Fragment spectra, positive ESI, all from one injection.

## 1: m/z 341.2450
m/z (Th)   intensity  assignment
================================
57.0341    5          C3H5O+
57.0702    18         C4H9+
67.0548    3          C5H7+
69.0701    4          C5H9+
71.0858    16         C5H11+
81.0704    6          C6H9+
83.0857    5          C6H11+
85.1014    13         C6H13+
95.0855    10         C7H11+
97.1014    5          C7H13+
109.1015   7          C8H13+
123.1167   3          C9H15+
285.2833   5
341.2465   100        precursor
Annotation?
The ion is C21H34NaO2+. Another ion of the same compound would help confirm this. tR 16.9 min. Collision energy 32.

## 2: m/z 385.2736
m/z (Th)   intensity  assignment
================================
67.0544    51         C5H7+
79.0543    50         C6H7+
81.0700    36         C6H9+
91.0543    55         C7H7+
93.0701    53         C7H9+
95.0856    27         C7H11+
105.0700   34         C8H9+
107.0856   23         C8H11+
117.0698   20         C9H9+
119.0856   30         C9H11+
131.0857   27         C10H11+
133.1012   17         C10H13+
145.1014   16         C11H13+
385.2760   100        precursor
Annotation?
The ion is C25H37O3+. tR 15.3 min. Collision energy 32.

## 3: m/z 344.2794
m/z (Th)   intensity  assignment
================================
57.0701    4          C4H9+
60.0446    20         C2H6NO+
71.0854    4          C5H11+
81.0698    2          C6H9+
83.0853    2          C6H11+
85.1010    3          C6H13+
88.0394    11         C3H6NO2+
95.0856    4          C7H11+
106.0499   100        C3H8NO3+
109.1016   2          C8H13+
239.2387   2
255.2326   2
296.9523   2
326.2706   2
What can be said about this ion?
Ser-C16:0, C19H37NO4, [M+H]+, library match (level 2). SMILES CCCCCCCCCCCCCCCC(=O)NC(CO)C(=O)O Branching and double-bond position are not determined by this spectrum. tR 15.7 min. Collision energy 32.

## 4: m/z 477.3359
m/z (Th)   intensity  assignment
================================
53.0336    1
53.0391    1
84.0797    2
112.0994   7
131.1172   5          C6H15N2O+
192.0553   3
221.0957   15
239.1060   100
283.2629   12         C18H35O2+
477.3372   33         precursor
Annotation?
Likely formula C24H48N2O5S ([M+H]+, ion C24H49N2O5S+). Likely class: Diazinanes. tR 15.9 min. Collision energy 32.
Candidates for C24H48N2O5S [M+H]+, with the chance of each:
CCCCCCCCCCCCCCCC(=O)OCCN1CCN(CCS(=O)(=O)O)CC1 (in silico) (0.23)
not listed (0.77)

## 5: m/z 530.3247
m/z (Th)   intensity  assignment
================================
67.0545    8          C5H7+
69.0702    4
79.0540    6          C6H7+
81.0700    9          C6H9+
91.0544    6          C7H7+
93.0699    8          C7H9+
95.0856    8          C7H11+
105.0700   5          C8H9+
107.0854   6          C8H11+
119.0847   5          C9H11+
121.1016   5          C9H13+
135.1166   4
184.0724   4
389.3047   100        C25H41O3+
Identity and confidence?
Fragments are those of a lysophosphatidylethanolamine. Mass fits LPE 22:4, C27H48NO7P, as [M+H]+. tR 15.9 min. Collision energy 32.

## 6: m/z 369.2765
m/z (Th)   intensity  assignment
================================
81.0699    44         C6H9+
83.0858    28         C6H11+
95.0855    55         C7H11+
107.0857   24         C8H11+
109.1014   53         C8H13+
119.0856   27         C9H11+
121.1017   28         C9H13+
133.1017   26         C10H13+
135.1170   65         C10H15+
147.1168   100        C11H15+
149.1322   31         C11H17+
161.1325   91         C12H17+
175.1480   37         C13H19+
215.1796   27         C16H23+
Which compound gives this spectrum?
The ion is C23H38NaO2+. Another ion of the same compound would help confirm this. tR 17.3 min. Collision energy 32.

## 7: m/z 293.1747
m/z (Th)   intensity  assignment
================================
57.0704    6          C4H9+
67.9352    6
71.0857    10         C5H11+
80.9480    13
84.9379    4
85.1015    6          C6H13+
149.0235   100        C8H5O3+
201.8669   5
202.8727   17
218.8686   12
219.8763   6
220.8830   27
250.9574   7
262.9895   8
Annotation?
The ion is C17H25O4+. Likely class: Benzene and substituted derivatives. tR 17.2 min. Collision energy 32.

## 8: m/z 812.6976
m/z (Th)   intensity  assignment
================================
82.0655    4
95.0855    2
110.0222   2
120.9658   8
184.0737   10
207.9982   33
252.2676   9
264.2683   100        C18H34N+
282.2769   7
368.3870   2
605.5481   4
614.6230   5          C42H80NO+
632.6207   9
794.6931   4
Identity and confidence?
Lipid: HexCer 18:1;O2/24:0 (C48H93NO8, [M+H]+). tR 17.5 min. Collision energy 32.

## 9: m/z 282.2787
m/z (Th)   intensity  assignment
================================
57.0701    9          C4H9+
69.0700    15         C5H9+
81.0700    10         C6H9+
83.0854    17         C6H11+
95.0854    11         C7H11+
97.1012    20         C7H13+
111.1170   10         C8H15+
114.0919   9          C6H12NO+
121.1015   10         C9H13+
135.1171   11         C10H15+
149.1326   9          C11H17+
247.2422   23         C18H31+ (H2O + NH3 lost)
265.2528   21         C18H33O+ (NH3 lost)
282.2790   100        precursor
Identity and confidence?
The ion is C18H36NO+. Likely class: Fatty Acyls. tR 16.2 min. Collision energy 32.

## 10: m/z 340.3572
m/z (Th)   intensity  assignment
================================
57.0703    2          C4H9+
69.0699    1          C5H9+
71.0854    1          C5H11+
74.0602    1          C3H8NO+
88.0757    5          C4H10NO+
100.1120   3          C6H14N+
102.0914   4          C5H12NO+
116.1072   2          C6H14NO+
203.8734   2
219.8692   1
221.8842   2
311.9320   2
323.9525   2
340.3572   100        precursor
What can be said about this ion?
Likely formula C22H45NO ([M+H]+, ion C22H46NO+). tR 17.4 min. Collision energy 32.
Candidates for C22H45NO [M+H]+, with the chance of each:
Docosanamide, CCCCCCCCCCCCCCCCCCCCCC(N)=O (0.48)
not listed (0.52)

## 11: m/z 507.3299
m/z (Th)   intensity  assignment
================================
80.9480    1
83.0093    1
111.0412   1          C4H8NaO2+
126.8408   1
127.0360   2          C4H8NaO3+
155.0687   2          C6H12NaO3+
171.0635   2          C6H12NaO4+
184.0739   1          C9H12O4+•
243.1165   1
285.2430   1          C17H33O3+
381.1910   1
387.2880   1          C23H40NaO3+
421.2212   2          C21H34NaO7+ (C6H14 lost)
507.3298   100        precursor
What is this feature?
Likely formula C27H48O7 ([M+Na]+, ion C27H48NaO7+). Likely class: Benzene and substituted derivatives. tR 15.5 min. Collision energy 32.
Candidates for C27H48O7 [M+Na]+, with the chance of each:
CCCCCCC(C)(C)c1ccc(OCCOCCOCCOCCOCCOCCO)cc1 (0.48)
CCC(C)(C)CC(C)(C)c1ccc(OCCOCCOCCOCCOCCOCCO)cc1 (in silico) (0.03)
not listed (0.49)

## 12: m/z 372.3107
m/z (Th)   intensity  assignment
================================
57.0702    4
60.0447    22         C2H6NO+
71.0855    3
81.0701    2
85.1017    2
88.0395    11         C3H6NO2+
95.0857    3
97.1008    2
106.0500   100        C3H8NO3+
109.1010   2
283.2629   12         C18H35O2+ (C3H7NO2 lost)
323.9530   1
340.1802   3
354.3005   2
Best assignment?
The ion is C21H42NO4+. Likely class: Carboxylic acids and derivatives. tR 16.4 min. Collision energy 32.

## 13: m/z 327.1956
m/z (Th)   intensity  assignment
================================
57.0705    1
71.0857    1
80.9481    4
82.9448    1
89.0594    1
98.9843    13
105.0337   21         C7H5O+
137.0235   72         C7H5O3+
174.9918   3
215.0705   56         C13H11O3+
215.1080   1
249.1488   4          C15H21O3+ (C6H6 lost)
313.2051   1
327.1944   100        precursor
Which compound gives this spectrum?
The ion is C21H27O3+. tR 16.6 min. Collision energy 32.

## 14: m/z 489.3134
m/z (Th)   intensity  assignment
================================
57.0702    11         C4H9+
80.9479    3
90.9760    2
189.0326   2
265.0623   51         C13H14O4P+
265.1266   3
302.7858   1
321.1253   43         C17H22O4P+
360.3248   3
377.1876   100        C21H30O4P+
377.2790   2
433.1140   2
433.2498   39         C25H38O4P+ (C4H8 lost)
489.3112   13         precursor
Which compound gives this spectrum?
Likely formula C29H45O4P ([M+H]+, ion C29H46O4P+). tR 17.1 min. Collision energy 32.
Candidates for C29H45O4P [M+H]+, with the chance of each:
bis(2,4-ditert-butylphenyl) methyl phosphate, COP(=O)(Oc1ccc(C(C)(C)C)cc1C(C)(C)C)Oc1ccc(C(C)(C)C)cc1C(C)(C)C (0.30)
Cc1cc(C(C)(C)C)c(OP(=O)(O)Oc2ccc(C(C)(C)C)cc2C(C)(C)C)c(C(C)(C)C)c1 (in silico) (0.08)
not listed (0.62)

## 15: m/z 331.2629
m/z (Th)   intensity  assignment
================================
81.0699    15         C6H9+
93.0701    9          C7H9+
95.0857    16         C7H11+
105.0699   8          C8H9+
107.0856   8          C8H11+
109.1012   11         C8H13+
119.0855   12         C9H11+
121.1012   14         C9H13+
133.1013   14         C10H13+
135.1169   9          C10H15+
147.1172   12         C11H15+
161.1326   13         C12H17+
175.1479   11         C13H19+
331.2672   100        precursor
Annotation?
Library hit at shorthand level: FA 22:5 | C22H34O2 | [M+H]+. Compound class: fatty acid. tR 16.5 min. Collision energy 32.

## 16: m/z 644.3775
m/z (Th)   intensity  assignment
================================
98.0602    9          C5H8NO+
110.0601   10         C6H8NO+
122.0606   4          C7H8NO+
140.0713   9          C7H10NO2+
152.0706   5          C8H10NO2+
170.0813   23         C8H12NO3+
188.0919   100        C8H14NO4+
206.1026   15         C8H16NO5+
220.0377   13         C7H11NO5P+
341.3052   55         C21H41O3+
548.3254   5
560.3375   6
608.3506   4
626.3681   8          C29H57NO11P+ (H2O lost)
Which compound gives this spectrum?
Likely formula C29H58NO12P ([M+H]+, ion C29H59NO12P+). Likely class: Glycerophospholipids. tR 16.1 min. Collision energy 32.
Candidates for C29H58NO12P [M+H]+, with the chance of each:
CCCCCCCCCCCCCCCCCC(=O)OCC(O)COP(=O)(O)OCCNCC1(O)OCC(O)C(O)C1O (0.09)
CCCCCCCCCCCCCCCCCC(=O)OC(CO)COP(=O)(O)OCCNCC1(O)OCC(O)C(O)C1O (0.04)
not listed (0.87)

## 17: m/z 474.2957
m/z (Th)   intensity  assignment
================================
74.8822    7
81.8900    7
90.0357    9
176.9919   19         C3H7NaO5P+
431.2543   100        C20H41NaO6P+ (C2H5N lost)
474.3026   43
Best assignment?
The ion is C22H46NNaO6P+. tR 16.3 min. Collision energy 32.

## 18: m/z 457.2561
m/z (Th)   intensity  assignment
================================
80.9477    3
103.0105   1
125.0974   2
165.0859   1
171.0060   2
186.9465   3
189.0161   5          C8H6NaO4+
301.1418   15         C16H22NaO4+
313.1045   10         C16H18NaO5+
315.1500   1
345.1312   2          C17H22NaO6+
412.8531   1
425.2299   10         C24H34NaO5+ (CH4O lost)
457.2577   100        precursor
Annotation?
Likely formula C25H38O6 ([M+Na]+, ion C25H38NaO6+). tR 16.1 min. Collision energy 32.

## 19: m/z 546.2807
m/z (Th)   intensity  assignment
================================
55.0543    6
80.9480    8
105.0342   7
120.9665   19
195.0046   10
207.9986   41         C3H8NNaO6P+
235.9773   13
253.9899   10
302.8068   9
329.0855   6
339.2888   44         C21H39O3+
441.2354   34
459.2485   100        C21H41NaO7P+ (C3H5NO2 lost)
546.2758   65         precursor
Which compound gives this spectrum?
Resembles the [M+Na]+ spectrum of LPE 18:1 (m/z 502.2904); the precursor differs by +CO2. Likely C24H46NO9P, observed as [M+Na]+. The link is tentative. tR 17.2 min. Collision energy 32.

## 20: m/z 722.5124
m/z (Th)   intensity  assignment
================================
60.0809    30         C3H10N+
67.0544    22         C5H7+
79.0544    21         C6H7+
91.0543    27         C7H7+
93.0698    34         C7H9+
105.0705   18         C8H9+
117.0702   30         C9H9+
129.0542   18         C6H9O3+
131.0854   33         C10H11+
145.1019   18         C11H13+
201.1632   34         C15H21+
266.2855   38
359.2588   100        C23H35O3+
364.2589   57
What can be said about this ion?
The ion is C41H73NO7P+. Likely class: Glycerophospholipids. tR 17.3 min. Collision energy 32.

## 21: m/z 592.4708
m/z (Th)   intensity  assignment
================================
60.0809    4          C3H10N+
71.0730    1
80.9477    1
86.0964    11         C5H12N+
104.1071   100        C5H14NO+
104.1309   1
124.9998   9          C2H6O4P+
184.0739   19         C5H15NO4P+
416.3705   1
592.4702   30         precursor
Which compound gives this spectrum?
Lipid LPC O-24:1 (C32H66NO6P, [M+H]+); chains and positions are not fixed. tR 17.4 min. Collision energy 32.

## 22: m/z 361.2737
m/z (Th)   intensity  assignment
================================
67.0544    75         C5H7+
79.0544    60         C6H7+
81.0700    74         C6H9+
91.0544    74         C7H7+
93.0700    72         C7H9+
95.0856    68         C7H11+
105.0700   59         C8H9+
107.0856   38         C8H11+
119.0857   74         C9H11+
121.1014   36         C9H13+
129.0533   39
133.1015   48         C10H13+
203.1794   39         C15H23+
361.2764   100        precursor
What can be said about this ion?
Ion C23H37O3+; neutral C23H36O3, RDBE 6; structure open. tR 15.3 min. Collision energy 32.

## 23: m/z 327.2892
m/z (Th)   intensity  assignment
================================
57.0339    5          C3H5O+
57.0702    18         C4H9+
69.0701    3          C5H9+
71.0857    16         C5H11+
81.0700    6          C6H9+
83.0856    5          C6H11+
85.1014    11         C6H13+
95.0856    11         C7H11+
97.1015    5          C7H13+
98.9843    9
109.1015   6          C8H13+
123.1170   4          C9H15+
271.2641   6          C17H35O2+ (C3H4O lost)
327.2901   100        precursor
Which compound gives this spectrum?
The ion is C20H39O3+. tR 16.4 min. Collision energy 32.

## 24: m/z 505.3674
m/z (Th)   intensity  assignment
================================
80.9480    2
84.0815    1
112.0998   7
131.1185   4          C6H15N2O+
192.0593   2
221.0956   14
239.1059   100
311.2938   10         C20H39O2+
505.3677   36         precursor
Which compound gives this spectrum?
Likely formula C26H52N2O5S ([M+H]+, ion C26H53N2O5S+). tR 16.4 min. Collision energy 32.
Candidates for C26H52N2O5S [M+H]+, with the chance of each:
CCCCCCCCCCCCCCCCCC(=O)OCCN1CCN(CCS(=O)(=O)O)CC1 (in silico) (0.21)
not listed (0.79)

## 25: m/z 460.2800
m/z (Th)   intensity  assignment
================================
120.9662   4
145.9979   5          C2H6NNaO3P+
176.9924   27         C3H7NaO5P+
195.0030   5          C3H9NaO6P+
337.2708   2
399.2268   9          C19H37NaO5P+ (C2H7NO lost)
417.2374   100        C19H39NaO6P+ (C2H5N lost)
418.2406   2
460.2798   25         precursor
Best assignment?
The ion is C21H44NNaO6P+. Likely class: Glycerophospholipids. tR 16.0 min. Collision energy 32.

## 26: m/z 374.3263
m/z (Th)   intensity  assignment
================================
67.0545    15
69.0701    19
81.0699    23         C6H9+
83.0855    23         C6H11+
93.0694    13         C7H9+
95.0851    32         C7H11+
97.1008    20         C7H13+
107.0852   14         C8H11+
109.1012   20         C8H13+
121.1012   38         C9H13+
135.1169   34         C10H15+
247.2429   45         C18H31+
265.2527   100        C18H33O+
339.2907   79         C21H39O3+ (H2O + NH3 lost)
What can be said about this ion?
Tentative: MG 18:1 (C21H40O4, [M+NH4]+). tR 16.4 min. Collision energy 32.

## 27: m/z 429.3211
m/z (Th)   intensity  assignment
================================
57.0703    37         C4H9+
71.0857    25         C5H11+
80.9479    22
81.0699    24         C6H9+
85.1018    17         C6H13+
95.0858    28         C7H11+
97.0285    100        C5H5O2+
99.0442    45         C5H7O2+
109.0283   16         C6H5O2+
109.1015   19         C8H13+
123.1172   14         C9H15+
127.0390   53         C6H7O3+
145.0506   23         C6H9O4+
267.2699   19
What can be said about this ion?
The ion is C24H45O6+. tR 16.4 min. Collision energy 32.

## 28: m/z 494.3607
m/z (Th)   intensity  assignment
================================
57.0700    2
80.9481    2
83.0857    2
84.0810    9          C5H10N+
95.0856    2
98.9844    2
155.0109   4          C3H8O5P+
269.9577   10
302.7804   2
322.3469   100        C22H44N+
340.3576   42         C22H46NO+
420.3264   7
476.3510   21
494.3659   41         precursor
What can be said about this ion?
Level 3: C25H52NO6P | [M+H]+ | LPE O-20:1 or isomer. tR 16.9 min. Collision energy 32.

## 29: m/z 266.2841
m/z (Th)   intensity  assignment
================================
55.0544    1          C4H7+
56.0497    1          C3H6N+
57.0698    1          C4H9+
58.0652    1          C3H8N+
69.0699    1          C5H9+
70.0651    1          C4H8N+
81.0695    1          C6H9+
84.0808    7          C5H10N+
95.0855    1          C7H11+
98.0966    1          C6H12N+
106.9636   1
107.0501   2
238.9670   1
266.2844   100        precursor
Identity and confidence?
The ion is C18H36N+. Possibly formed in the source. tR 16.0 min. Collision energy 32.

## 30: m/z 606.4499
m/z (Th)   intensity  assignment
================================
57.0704    8          C4H9+
69.0698    7          C5H9+
71.0858    6          C5H11+
80.9483    5
81.0703    7          C6H9+
83.0859    6          C6H11+
86.0965    18         C5H12N+
95.0858    9          C7H11+
97.1020    6          C7H13+
104.1070   69         C5H14NO+
125.0005   8          C2H6O4P+
184.0734   100        C5H15NO4P+
184.1086   5
606.4492   23         precursor
What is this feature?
lysophosphatidylcholine; LPC 24:1; C32H64NO7P; [M+H]+. tR 17.2 min. Collision energy 32.

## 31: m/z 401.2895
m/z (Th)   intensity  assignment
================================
57.0702    33         C4H9+
71.0854    34         C5H11+
80.9481    23
81.0699    24         C6H9+
83.0858    23         C6H11+
85.1012    24         C6H13+
95.0856    38         C7H11+
97.0286    100        C5H5O2+
99.0440    53         C5H7O2+
109.1007   26         C8H13+
127.0393   56         C6H7O3+
145.0505   24         C6H9O4+
239.2380   51         C16H31O+
343.1326   28
Best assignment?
The ion is C22H41O6+. tR 15.8 min. Collision energy 32.

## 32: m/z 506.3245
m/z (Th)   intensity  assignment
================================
60.0812    8          C3H10N+
62.0606    18         C2H8NO+
80.9477    31
81.0703    12         C6H9+
82.9451    13
86.0967    42         C5H12N+
95.0858    14         C7H11+
104.1068   74         C5H14NO+
125.0003   33         C2H6O4P+
181.0277   21
184.0738   34         C5H15NO4P+
240.0967   12
334.3109   14         C22H40NO+
365.3048   100        C23H41O3+
What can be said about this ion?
The ion is C25H49NO7P+. Likely class: Glycerophospholipids. tR 16.1 min. Collision energy 32.

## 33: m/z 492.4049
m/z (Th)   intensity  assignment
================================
74.0965    100        C4H12N+
80.9477    6
90.9777    3
231.9153   3
236.2380   12         C16H30N+
264.2685   27         C18H34N+
302.7821   3
Which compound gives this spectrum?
Tentative composition C30H54NO4+. tR 17.2 min. Collision energy 32.

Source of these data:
Organism or sample type: Homo sapiens
Mass spectrometer: Thermo Q Exactive HF-X Orbitrap
Study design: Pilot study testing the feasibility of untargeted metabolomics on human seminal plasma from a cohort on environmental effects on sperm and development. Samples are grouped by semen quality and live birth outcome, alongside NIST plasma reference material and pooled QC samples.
Material: seminal plasma
Birth outcome: Live birth
Clinical group: normal semen quality
Sample: seminal quality: NSQ
Dataset: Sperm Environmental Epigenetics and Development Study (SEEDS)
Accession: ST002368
